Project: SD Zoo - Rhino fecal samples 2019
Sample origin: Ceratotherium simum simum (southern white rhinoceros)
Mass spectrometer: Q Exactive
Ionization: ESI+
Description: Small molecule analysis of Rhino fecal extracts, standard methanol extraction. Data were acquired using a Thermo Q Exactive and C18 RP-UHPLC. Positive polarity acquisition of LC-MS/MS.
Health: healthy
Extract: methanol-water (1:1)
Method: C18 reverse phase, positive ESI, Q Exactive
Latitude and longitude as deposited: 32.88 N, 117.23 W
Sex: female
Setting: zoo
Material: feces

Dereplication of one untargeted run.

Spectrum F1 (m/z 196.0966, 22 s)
55.055, Intensität 26 = C4H7+
59.050, Intensität 5 = C3H7O+
83.049, Intensität 15 = C5H7O+
87.044, Intensität 4
96.044, Intensität 100 = C5H6NO+
97.048, Intensität 2
101.060, Intensität 62 = C5H9O2+ (C5H5NO lost)
110.060, Intensität 4
152.070, Intensität 3
172.952, Intensität 5
196.097, Intensität 79 = precursor
The ion is C10H14NO3+. Confidence 0.99.

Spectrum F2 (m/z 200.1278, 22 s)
70.065, Intensität 12 = C4H8N+
84.081, Intensität 14 = C5H10N+
87.044, Intensität 7 = C4H7O2+
98.096, Intensität 24 = C6H12N+
128.070, Intensität 11 = C6H10NO2+ (C4H8O lost)
142.086, Intensität 14 = C7H12NO2+ (C3H6O lost)
154.086, Intensität 9 = C8H12NO2+ (C2H6O lost)
154.097, Intensität 7
154.123, Intensität 8 = C9H16NO+ (CH2O2 lost)
182.045, Intensität 22
182.078, Intensität 9
182.095, Intensität 11
182.117, Intensität 11 = C10H16NO2+ (H2O lost)
200.128, Intensität 100 = precursor
The ion is C10H18NO3+. Confidence 1.00.

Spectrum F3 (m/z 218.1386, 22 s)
74.060, Intensität 10 = C3H8NO+
84.081, Intensität 8 = C5H10N+
86.096, Intensität 8 = C5H12N+
87.044, Intensität 10 = C4H7O2+
101.060, Intensität 31 = C5H9O2+
116.070, Intensität 9 = C5H10NO2+
118.086, Intensität 11 = C5H12NO2+
128.070, Intensität 14 = C6H10NO2+ (C4H10O2 lost)
146.081, Intensität 21 = C6H12NO3+ (C4H8O lost)
158.118, Intensität 24 = C8H16NO2+ (C2H4O2 lost)
174.103, Intensität 8
182.117, Intensität 13 = C10H16NO2+ (2 H2O lost)
200.128, Intensität 48 = C10H18NO3+ (H2O lost)
218.138, Intensität 100 = precursor
The ion is C10H20NO4+. Confidence 1.00.

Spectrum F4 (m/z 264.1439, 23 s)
86.097, Intensität 24 = C5H12N+
88.039, Intensität 12 = C3H6NO2+
98.096, Intensität 7 = C6H12N+
131.058, Intensität 16
132.102, Intensität 6 = C6H14NO2+
144.102, Intensität 10 = C7H14NO2+
166.072, Intensität 13
182.117, Intensität 19 = C10H16NO2+ (CH6O4 lost)
200.128, Intensität 100 = C10H18NO3+ (CH2O2 + H2O lost)
218.139, Intensität 25 = C10H20NO4+ (CH2O2 lost)
228.123, Intensität 50 = C11H18NO4+ (2 H2O lost)
246.134, Intensität 70 = C11H20NO5+ (H2O lost)
247.137, Intensität 5
264.144, Intensität 6 = precursor
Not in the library, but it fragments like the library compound (CC(C)CC(NC(C=O)C(O)C(O)C(O)CO)C(=O)O) offset by -30.0106 = -CH2O. Likely C11H21NO6, observed as [M+H]+. The link is tentative.

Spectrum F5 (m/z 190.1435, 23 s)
55.055, Intensität 14 = C4H7+
72.081, Intensität 19 = C4H10N+
83.049, Intensität 6 = C5H7O+
84.081, Intensität 10 = C5H10N+
86.096, Intensität 6 = C5H12N+
90.091, Intensität 9 = C4H12NO+
100.076, Intensität 10 = C5H10NO+ (C4H10O2 lost)
101.060, Intensität 30 = C5H9O2+ (C4H11NO lost)
112.076, Intensität 23 = C6H10NO+ (C3H10O2 lost)
130.086, Intensität 9 = C6H12NO2+ (C3H8O lost)
144.102, Intensität 6 = C7H14NO2+ (C2H6O lost)
154.123, Intensität 32 = C9H16NO+ (2 H2O lost)
172.133, Intensität 25 = C9H18NO2+ (H2O lost)
190.144, Intensität 100 = precursor
Ion C9H20NO3+, likely [M+H]+ of C9H19NO3; structure open. Confidence 0.99.
Candidates for C9H19NO3 [M+H]+, with the chance of each: CC(O)C(C)NCCCCC(=O)O (in silico), p=8%; 5-(4-hydroxybutylamino)pentanoic acid, O=C(O)CCCCNCCCCO, p=7%; not listed, p=85%

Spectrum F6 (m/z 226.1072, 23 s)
55.055, Intensität 29 = C4H7+
59.050, Intensität 6 = C3H7O+
70.066, Intensität 4
83.049, Intensität 13 = C5H7O+
87.044, Intensität 5 = C4H7O2+
101.060, Intensität 58 = C5H9O2+
108.044, Intensität 54 = C6H6NO+
116.070, Intensität 3
126.055, Intensität 100 = C6H8NO2+
140.034, Intensität 3
172.952, Intensität 7
208.060, Intensität 4
208.096, Intensität 10 = C11H14NO3+ (H2O lost)
226.107, Intensität 92 = precursor
Ion C11H16NO4+, likely [M+H]+ of C11H15NO4; structure open. Confidence 0.85.

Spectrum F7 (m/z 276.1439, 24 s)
84.045, Intensität 23 = C4H6NO+
84.081, Intensität 15 = C5H10N+
86.096, Intensität 38 = C5H12N+
88.039, Intensität 18 = C3H6NO2+
126.055, Intensität 41 = C6H8NO2+
132.102, Intensität 25 = C6H14NO2+
138.055, Intensität 100 = C7H8NO2+
144.066, Intensität 20 = C6H10NO3+
168.066, Intensität 15
212.128, Intensität 22 = C11H18NO3+ (CH2O2 + H2O lost)
216.123, Intensität 27 = C10H18NO4+ (C2H4O2 lost)
230.139, Intensität 55 = C11H20NO4+ (CH2O2 lost)
258.133, Intensität 55 = C12H20NO5+ (H2O lost)
276.145, Intensität 86 = precursor
The ion is C12H22NO6+. Likely class: Carboxylic acids and derivatives. Confidence 1.00.
Candidates for C12H23NO7 [M+H-H2O]+, with the chance of each: CC(C)CC(NC(C=O)C(O)C(O)C(O)CO)C(=O)O, p=25%; CC(C)CC(NCC(=O)C(O)C(O)C(O)CO)C(=O)O, p=6%; not listed, p=69%

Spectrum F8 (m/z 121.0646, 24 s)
53.039, Intensität 2 = C4H5+ (C4H4O lost)
55.018, Intensität 1
56.050, Intensität 1
74.060, Intensität 2
77.039, Intensität 1
91.054, Intensität 27 = C7H7+ (CH2O lost)
93.070, Intensität 41 = C7H9+ (CO lost)
94.073, Intensität 2
95.049, Intensität 14 = C6H7O+ (C2H2 lost)
97.008, Intensität 6
103.054, Intensität 37 = C8H7+ (H2O lost)
104.058, Intensität 1
105.045, Intensität 3
121.065, Intensität 100 = precursor
The ion is C8H9O+. Confidence 1.00.

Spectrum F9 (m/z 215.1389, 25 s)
70.065, Intensität 36 = C4H8N+
72.081, Intensität 60 = C4H10N+
84.081, Intensität 6 = C5H10N+
86.096, Intensität 5 = C5H12N+
87.044, Intensität 7
98.096, Intensität 7
116.071, Intensität 100 = C5H10NO2+ (C5H9NO lost)
130.086, Intensität 8
152.070, Intensität 5
156.138, Intensität 6
184.108, Intensität 7
197.091, Intensität 5
198.124, Intensität 6
215.139, Intensität 62 = precursor
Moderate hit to Valylproline, CC(C)C(N)C(=O)N1CCCC1C(=O)O; C10H18N2O3 as [M+H]+. The formula is firmer than the structure.

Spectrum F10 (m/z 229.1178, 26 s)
70.065, Intensität 14 = C4H8N+
72.081, Intensität 13 = C4H10N+
84.044, Intensität 10 = C4H6NO+
86.097, Intensität 13 = C5H12N+
100.076, Intensität 20 = C5H10NO+
112.050, Intensität 7
118.086, Intensität 8 = C5H12NO2+
126.055, Intensität 8 = C6H8NO2+
140.071, Intensität 7 = C7H10NO2+ (C3H7NO2 lost)
182.117, Intensität 19
183.112, Intensität 20 = C9H15N2O2+ (CH2O2 lost)
197.091, Intensität 7 = C9H13N2O3+ (CH4O lost)
211.107, Intensität 14 = C10H15N2O3+ (H2O lost)
229.118, Intensität 100 = precursor
The ion is C10H17N2O4+. Confidence 0.99.

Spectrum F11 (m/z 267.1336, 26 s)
55.055, Intensität 5 = C4H7+
83.049, Intensität 3
87.044, Intensität 3
101.060, Intensität 11 = C5H9O2+
116.071, Intensität 3
120.081, Intensität 5 = C8H10N+
136.062, Intensität 24
149.071, Intensität 3
150.055, Intensität 100 = C8H8NO2+
151.059, Intensität 5
152.057, Intensität 6
167.082, Intensität 11 = C8H11N2O2+
168.065, Intensität 4 = C8H10NO3+ (C5H9NO lost)
267.134, Intensität 29 = precursor
The ion is C13H19N2O4+. Another ion of the same compound would help confirm this. Confidence 0.97.

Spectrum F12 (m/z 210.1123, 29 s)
55.055, Intensität 23 = C4H7+
83.049, Intensität 12 = C5H7O+
87.044, Intensität 5 = C4H7O2+
101.060, Intensität 46 = C5H9O2+
110.060, Intensität 87 = C6H8NO+
121.065, Intensität 16 = C8H9O+ (C3H7NO2 lost)
124.076, Intensität 5 = C7H10NO+ (C4H6O2 lost)
150.055, Intensität 5 = C8H8NO2+ (C3H8O lost)
152.071, Intensität 7 = C8H10NO2+ (C3H6O lost)
164.070, Intensität 5 = C9H10NO2+ (C2H6O lost)
187.916, Intensität 8
192.065, Intensität 6
205.927, Intensität 6
210.112, Intensität 100 = precursor
The ion is C11H16NO3+. Confidence 0.99.
Candidates for C11H15NO3 [M+H]+, with the chance of each: 5-(4-methyl-2-oxo-1-pyridinyl)pentanoic acid, Cc1ccn(CCCCC(=O)O)c(=O)c1, p=6%; 5-(3-methyl-2-oxo-1-pyridinyl)pentanoic acid, Cc1cccn(CCCCC(=O)O)c1=O, p=4%; not listed, p=90%

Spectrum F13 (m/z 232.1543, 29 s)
55.055, Intensität 8 = C4H7+
60.045, Intensität 8 = C2H6NO+
72.081, Intensität 9 = C4H10N+
86.060, Intensität 9 = C4H8NO+
86.097, Intensität 12 = C5H12N+
100.076, Intensität 8 = C5H10NO+
101.060, Intensität 19 = C5H9O2+
104.071, Intensität 8 = C4H10NO2+
142.086, Intensität 40 = C7H12NO2+ (C4H10O2 lost)
160.097, Intensität 100 = C7H14NO3+ (C4H8O lost)
168.102, Intensität 10 = C9H14NO2+ (C2H8O2 lost)
186.113, Intensität 13 = C9H16NO3+ (C2H6O lost)
214.144, Intensität 14 = C11H20NO3+ (H2O lost)
232.154, Intensität 46 = precursor
The ion is C11H22NO4+. Confidence 0.99.

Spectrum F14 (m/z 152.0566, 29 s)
56.965, Intensität 1
79.055, Intensität 1
107.049, Intensität 1
109.051, Intensität 1 = C4H5N4+ (HNCO lost)
110.035, Intensität 15 = C4H4N3O+ (CH2N2 lost)
124.075, Intensität 2
128.045, Intensität 6
128.986, Intensität 1
134.046, Intensität 1 = C5H4N5+ (H2O lost)
134.060, Intensität 1
134.096, Intensität 1
135.030, Intensität 4 = C5H3N4O+ (NH3 lost)
136.014, Intensität 1
152.057, Intensität 100 = precursor
The ion is C5H6N5O+. Likely class: Imidazopyrimidines. Confidence 1.00.

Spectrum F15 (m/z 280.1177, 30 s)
87.032, Intensität 13
91.054, Intensität 22 = C7H7+
120.081, Intensität 56 = C8H10N+
128.071, Intensität 34 = C6H10NO2+
130.065, Intensität 18 = C9H8N+
131.058, Intensität 26
132.081, Intensität 26 = C9H10N+
144.081, Intensität 13 = C10H10N+
156.081, Intensität 19 = C11H10N+
198.091, Intensität 17 = C13H12NO+ (CH6O4 lost)
216.102, Intensität 23 = C13H14NO2+ (CH2O2 + H2O lost)
234.112, Intensität 100 = C13H16NO3+ (CH2O2 lost)
262.107, Intensität 63 = C14H16NO4+ (H2O lost)
280.118, Intensität 53 = precursor
The ion is C14H18NO5+. Likely class: Carboxylic acids and derivatives. Confidence 0.99.

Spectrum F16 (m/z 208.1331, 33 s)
53.979, Intensität 2
55.055, Intensität 19 = C4H7+
59.050, Intensität 3 = C3H7O+
83.049, Intensität 10 = C5H7O+
87.044, Intensität 4 = C4H7O2+
101.060, Intensität 30 = C5H9O2+
108.081, Intensität 67 = C7H10N+
109.084, Intensität 3
121.065, Intensität 3
149.060, Intensität 7 = C9H9O2+ (C3H9N lost)
162.055, Intensität 4
162.091, Intensität 3 = C10H12NO+ (C2H6O lost)
165.064, Intensität 7
208.133, Intensität 100 = precursor
The ion is C12H18NO2+. Confidence 1.00.

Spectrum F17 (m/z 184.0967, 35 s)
55.055, Intensität 17 = C4H7+
84.044, Intensität 33 = C4H6NO+
86.096, Intensität 16 = C5H12N+ (C4H2O3 lost)
101.060, Intensität 38 = C5H9O2+ (C4H5NO lost)
102.091, Intensität 87 = C5H12NO+ (C4H2O2 lost)
124.076, Intensität 16 = C7H10NO+ (C2H4O2 lost)
137.071, Intensität 15
138.091, Intensität 100 = C8H12NO+ (CH2O2 lost)
138.128, Intensität 14
139.123, Intensität 14
166.050, Intensität 44
166.086, Intensität 62 = C9H12NO2+ (H2O lost)
178.970, Intensität 35
184.097, Intensität 32 = precursor
The ion is C9H14NO3+. Confidence 1.00.

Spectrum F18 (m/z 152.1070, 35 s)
83.049, Intensität 2
91.054, Intensität 100 = C7H7+ (C2H7NO lost)
92.058, Intensität 4
105.070, Intensität 4
110.035, Intensität 2
117.070, Intensität 60 = C9H9+ (H2O + NH3 lost)
118.073, Intensität 3
124.076, Intensität 5 = C7H10NO+ (C2H4 lost)
134.096, Intensität 2
152.107, Intensität 11 = precursor
The ion is C9H14NO+. Confidence 1.00.

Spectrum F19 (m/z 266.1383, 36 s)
69.034, Intensität 7 = C4H5O+
91.054, Intensität 45 = C7H7+
91.060, Intensität 9
105.070, Intensität 7 = C8H9+
114.055, Intensität 13 = C5H8NO2+
117.070, Intensität 54 = C9H9+
134.097, Intensität 9 = C9H12N+
176.107, Intensität 30 = C11H14NO+ (C3H6O3 lost)
188.106, Intensität 9 = C12H14NO+ (C2H6O3 lost)
221.130, Intensität 8
230.119, Intensität 7
248.128, Intensität 88 = C14H18NO3+ (H2O lost)
249.130, Intensität 8
266.139, Intensität 100 = precursor
The ion is C14H20NO4+. Confidence 1.00.

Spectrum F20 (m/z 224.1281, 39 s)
55.055, Intensität 11 = C4H7+
83.049, Intensität 12 = C5H7O+
93.070, Intensität 7 = C7H9+
101.060, Intensität 27 = C5H9O2+
120.081, Intensität 8 = C8H10N+
121.065, Intensität 14 = C8H9O+
124.076, Intensität 59 = C7H10NO+
124.854, Intensität 7
163.036, Intensität 7
165.055, Intensität 12 = C9H9O3+ (C3H9N lost)
183.807, Intensität 7
188.023, Intensität 15
206.079, Intensität 12
224.128, Intensität 100 = precursor
The ion is C12H18NO3+. Confidence 0.95.

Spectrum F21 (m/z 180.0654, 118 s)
94.065, Intensität 100 = C6H8N+ (C3H2O3 lost)
136.076, Intensität 17 = C8H10NO+ (CO2 lost)
138.055, Intensität 11 = C7H8NO2+ (C2H2O lost)
162.055, Intensität 12 = C9H8NO2+ (H2O lost)
180.065, Intensität 45 = precursor
C9H9NO3, seen as [M+H]+; assigned to 4-Acetamidobenzoic acid, CC(=O)Nc1ccc(C(=O)O)cc1. Likely class: Benzene and substituted derivatives. Confidence 0.92.
Candidates for C9H9NO3 [M+H]+, with the chance of each: 4-Acetamidobenzoic acid, CC(=O)Nc1ccc(C(=O)O)cc1, p=92%; not listed, p=8%

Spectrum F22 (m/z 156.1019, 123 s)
67.055, Intensität 30 = C5H7+ (C3H7NO2 lost)
72.081, Intensität 4 = C4H10N+ (C4H4O2 lost)
72.937, Intensität 4
74.097, Intensität 4 = C4H12N+ (C4H2O2 lost)
93.070, Intensität 8 = C7H9+ (CH5NO2 lost)
95.086, Intensität 28 = C7H11+ (CH3NO2 lost)
110.071, Intensität 3
111.080, Intensität 9 = C7H11O+ (CH3NO lost)
114.965, Intensität 3
115.964, Intensität 6
130.063, Intensität 3
139.075, Intensität 100 = C8H11O2+ (NH3 lost)
140.078, Intensität 5
156.102, Intensität 20 = precursor
The ion is C8H14NO2+. Confidence 0.99.

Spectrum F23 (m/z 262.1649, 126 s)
70.065, Intensität 5 = C4H8N+
81.070, Intensität 5 = C6H9+
88.039, Intensität 9 = C3H6NO2+
97.881, Intensität 4
105.918, Intensität 4
116.071, Intensität 12 = C5H10NO2+
120.080, Intensität 9 = C8H10N+
138.128, Intensität 8 = C9H16N+
166.123, Intensität 13 = C10H16NO+ (C2H8O4 lost)
182.154, Intensität 12 = C11H20NO+ (CH4O4 lost)
184.133, Intensität 100 = C10H18NO2+ (C2H6O3 lost)
202.143, Intensität 9 = C10H20NO3+ (C2H4O2 lost)
226.144, Intensität 15 = C12H20NO3+ (2 H2O lost)
262.164, Intensität 29 = precursor
Ion C12H24NO5+, likely [M+H]+ of C12H23NO5; structure open. Confidence 0.98.

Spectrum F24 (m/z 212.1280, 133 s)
55.055, Intensität 12 = C4H7+
81.034, Intensität 7 = C5H5O+
82.065, Intensität 5 = C5H8N+
83.050, Intensität 6 = C5H7O+
84.960, Intensität 20
95.049, Intensität 8 = C6H7O+
100.076, Intensität 10 = C5H10NO+
101.060, Intensität 17 = C5H9O2+
112.076, Intensität 100 = C6H10NO+
117.941, Intensität 5
119.049, Intensität 7 = C8H7O+ (C3H11NO2 lost)
166.122, Intensität 38 = C10H16NO+ (CH2O2 lost)
194.117, Intensität 53 = C11H16NO2+ (H2O lost)
212.128, Intensität 37 = precursor
The ion is C11H18NO3+. Confidence 1.00.

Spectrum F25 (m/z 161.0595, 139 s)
72.081, Intensität 6
84.960, Intensität 5
91.054, Intensität 5 = C7H7+ (C3H2O2 lost)
105.070, Intensität 17 = C8H9+ (C2O2 lost)
119.085, Intensität 15
133.064, Intensität 14 = C9H9O+ (CO lost)
133.101, Intensität 6
150.011, Intensität 4
161.060, Intensität 100 = precursor
The ion is C10H9O2+. Confidence 1.00.

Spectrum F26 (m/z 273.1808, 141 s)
81.070, Intensität 2 = C6H9+
83.085, Intensität 2 = C6H11+
175.113, Intensität 2
182.153, Intensität 3 = C11H20NO+ (C2H5NO3 lost)
184.132, Intensität 2
193.122, Intensität 4 = C12H17O2+ (CH8N2O2 lost)
194.117, Intensität 2 = C11H16NO2+ (C2H9NO2 lost)
210.149, Intensität 5 = C12H20NO2+ (CH5NO2 lost)
211.132, Intensität 4
219.149, Intensität 10 = C13H19N2O+ (3 H2O lost)
237.160, Intensität 4 = C13H21N2O2+ (2 H2O lost)
255.144, Intensität 2
255.170, Intensität 15 = C13H23N2O3+ (H2O lost)
273.181, Intensität 100 = precursor
Ion C13H25N2O4+, likely [M+H]+ of C13H24N2O4; structure open. Confidence 0.88.

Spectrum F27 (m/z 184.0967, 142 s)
56.965, Intensität 5
84.960, Intensität 12
96.081, Intensität 6 = C6H10N+ (C3H4O3 lost)
110.060, Intensität 17 = C6H8NO+ (C3H6O2 lost)
118.845, Intensität 3
122.096, Intensität 8 = C8H12N+ (CH2O3 lost)
123.081, Intensität 6 = C8H11O+ (CH3NO2 lost)
124.076, Intensität 100 = C7H10NO+ (C2H4O2 lost)
138.091, Intensität 30 = C8H12NO+ (CH2O2 lost)
166.086, Intensität 33 = C9H12NO2+ (H2O lost)
184.097, Intensität 63 = precursor
Ion C9H14NO3+, likely [M+H]+ of C9H13NO3; structure open. Confidence 0.91.
Candidates for C9H13NO3 [M+H]+, with the chance of each: CC1(C)OC(=O)C2C(=O)NCCC21, p=7%; O=C(O)CC12CCCN1C(=O)CC2 (in silico), p=4%; not listed, p=89%

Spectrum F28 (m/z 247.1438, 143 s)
124.087, Intensität 5
130.065, Intensität 10 = C9H8N+
132.044, Intensität 4 = C8H6NO+
147.092, Intensität 11 = C9H11N2+
186.148, Intensität 6
229.133, Intensität 19 = C14H17N2O+ (H2O lost)
247.144, Intensität 100 = precursor
The ion is C14H19N2O2+. Confidence 0.99.

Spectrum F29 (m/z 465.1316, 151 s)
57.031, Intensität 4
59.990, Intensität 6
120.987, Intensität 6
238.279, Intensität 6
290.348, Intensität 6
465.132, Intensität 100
Not annotated.

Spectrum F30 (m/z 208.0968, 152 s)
55.055, Intensität 44 = C4H7+
80.050, Intensität 21 = C5H6N+
83.049, Intensität 17 = C5H7O+
101.060, Intensität 58 = C5H9O2+
108.044, Intensität 100 = C6H6NO+
120.081, Intensität 50 = C8H10N+ (C3H4O3 lost)
122.060, Intensität 39 = C7H8NO+ (C4H6O2 lost)
148.075, Intensität 19 = C9H10NO+ (C2H4O2 lost)
149.060, Intensität 9 = C9H9O2+ (C2H5NO lost)
150.091, Intensität 25 = C9H12NO+ (C2H2O2 lost)
161.060, Intensität 9 = C10H9O2+ (CH5NO lost)
162.091, Intensität 26 = C10H12NO+ (CH2O2 lost)
180.102, Intensität 53 = C10H14NO2+ (CO lost)
208.096, Intensität 24 = precursor
The ion is C11H14NO3+. Confidence 0.99.
Candidates, with the chance of each: 5-[2-formyl-5-(hydroxymethyl)pyrrol-1-yl]pentanoic acid, O=Cc1ccc(CO)n1CCCCC(=O)O as [M+H-H2O]+ (in silico), p=6%; CC(C)C1C(=O)OCc2ccc(C=O)n21 as [M+H]+, p=6%; CC(CC(=O)O)Cn1c(C=O)ccc1CO as [M+H-H2O]+ (in silico), p=3%; not listed, p=85%

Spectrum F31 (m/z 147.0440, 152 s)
91.054, Intensität 37 = C7H7+ (C2O2 lost)
97.008, Intensität 2
119.049, Intensität 100 = C8H7O+ (CO lost)
119.085, Intensität 3
120.052, Intensität 5
122.019, Intensität 2
124.015, Intensität 38
142.026, Intensität 4
147.044, Intensität 87 = precursor
The ion is C9H7O2+. Confidence 1.00.

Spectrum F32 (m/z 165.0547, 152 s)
72.045, Intensität 2
91.054, Intensität 5 = C7H7+ (C2H2O3 lost)
119.049, Intensität 22 = C8H7O+ (CH2O2 lost)
137.096, Intensität 4
141.978, Intensität 3
147.044, Intensität 100 = C9H7O2+ (H2O lost)
148.048, Intensität 6
165.055, Intensität 2 = precursor
The ion is C9H9O3+. Likely class: Cinnamic acids and derivatives. Confidence 1.00.

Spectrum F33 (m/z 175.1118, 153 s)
91.054, Intensität 7 = C7H7+ (C5H8O lost)
105.070, Intensität 26 = C8H9+ (C4H6O lost)
119.049, Intensität 10 = C8H7O+ (C4H8 lost)
119.085, Intensität 22 = C9H11+ (C3H4O lost)
121.023, Intensität 6
129.069, Intensität 7 = C10H9+ (C2H6O lost)
131.085, Intensität 11 = C10H11+ (C2H4O lost)
133.101, Intensität 11 = C10H13+ (C2H2O lost)
142.078, Intensität 7 = C11H10+•
144.154, Intensität 4
147.117, Intensität 7 = C11H15+ (CO lost)
157.101, Intensität 54 = C12H13+ (H2O lost)
169.006, Intensität 5
175.112, Intensität 100 = precursor
The ion is C12H15O+. Confidence 1.00.
